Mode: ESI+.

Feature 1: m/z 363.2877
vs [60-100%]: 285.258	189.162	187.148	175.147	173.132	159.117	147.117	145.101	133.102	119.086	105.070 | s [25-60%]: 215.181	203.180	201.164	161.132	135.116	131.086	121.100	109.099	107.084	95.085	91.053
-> Level 3: related to the [M+H-H2O]+ ion of [12-hydroxy-6-(hydroxymethyl)-10-methyl-2-(4-methylpent-3-enyl)dodeca-2,6,10-trienyl] acetate, CC(=O)OCC(=CCCC(=CCCC(C)=CCO)CO)CCC=C(C)C, with +CH4 (+16.0313 Da). That gives C23H39O3+. The link is tentative. Elutes at 10.1 min.
Peak formulas, by exact mass: 91.053 C7H7+ | 95.085 C7H11+ | 105.070 C8H9+ | 119.086 C9H11+ | 121.100 C9H13+ | 131.086 C10H11+ | 135.116 C10H15+ | 145.101 C11H13+ | 147.117 C11H15+ | 159.117 C12H15+ | 161.132 C12H17+ | 173.132 C13H17+ | 175.147 C13H19+ | 187.148 C14H19+ | 201.164 C15H21+ | 203.180 C15H23+ | 285.258 C21H33+

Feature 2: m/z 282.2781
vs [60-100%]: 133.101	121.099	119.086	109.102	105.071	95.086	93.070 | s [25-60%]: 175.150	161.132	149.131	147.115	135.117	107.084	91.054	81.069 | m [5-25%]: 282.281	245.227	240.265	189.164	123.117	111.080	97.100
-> Ion formula C18H36NO+; adduct and structure open. (p = 0.95). Elutes at 10.9 min.
Peak formulas, by exact mass: 81.069 C6H9+ | 91.054 C7H7+ | 93.070 C7H9+ | 95.086 C7H11+ | 97.100 C7H13+ | 105.071 C8H9+ | 109.102 C8H13+ | 111.080 C7H11O+ | 119.086 C9H11+ | 123.117 C9H15+ | 133.101 C10H13+ | 135.117 C10H15+ | 282.281 C18H36NO+ (precursor)

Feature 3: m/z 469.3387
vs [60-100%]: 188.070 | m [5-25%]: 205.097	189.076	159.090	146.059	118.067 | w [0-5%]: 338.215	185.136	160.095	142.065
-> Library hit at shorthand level: FA 18:1 amide of tryptophan | C29H44N2O3 | [M+H]+. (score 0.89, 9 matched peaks). Elutes at 11.3 min.
Peak formulas, by exact mass: 142.065 C10H8N+ | 188.070 C11H10NO2+ | 205.097 C11H13N2O2+

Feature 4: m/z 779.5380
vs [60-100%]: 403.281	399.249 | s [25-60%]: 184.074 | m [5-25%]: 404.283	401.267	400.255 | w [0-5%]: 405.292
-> No annotation. Elutes at 11.4 min.

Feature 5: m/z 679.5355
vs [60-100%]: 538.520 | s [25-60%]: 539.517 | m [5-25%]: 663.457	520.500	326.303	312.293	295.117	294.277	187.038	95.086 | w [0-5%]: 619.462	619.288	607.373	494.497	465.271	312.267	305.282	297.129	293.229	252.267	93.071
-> Lipid PE-Cer 34:0;O3 (C36H75N2O7P, [M+H]+); chains and positions are not fixed. (p = 0.92). Elutes at 12.7 min.
Peak formulas, by exact mass: 95.086 C7H11+ | 187.038 C11H7O3+ | 252.267 C17H34N+ | 305.282 C21H37O+ | 312.267 C22H34N+ | 538.520 C34H68NO3+

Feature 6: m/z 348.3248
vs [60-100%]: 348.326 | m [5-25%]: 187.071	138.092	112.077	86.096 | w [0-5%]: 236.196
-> Ion formula C23H42NO+; adduct and structure open. (p = 0.99). Elutes at 13.5 min.
Peak formulas, by exact mass: 86.096 C5H12N+ | 138.092 C8H12NO+ | 348.326 C23H42NO+ (precursor)

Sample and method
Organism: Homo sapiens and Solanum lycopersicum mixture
Mass spectrometer: maXis
Sample metadata: serum percent: 0; extract: 70/30 methanol/water, SPE Oasis HLB; material: mixture of human serum (NIST SRM 1950), human fecal extracts and tomato seedling extract
Dataset: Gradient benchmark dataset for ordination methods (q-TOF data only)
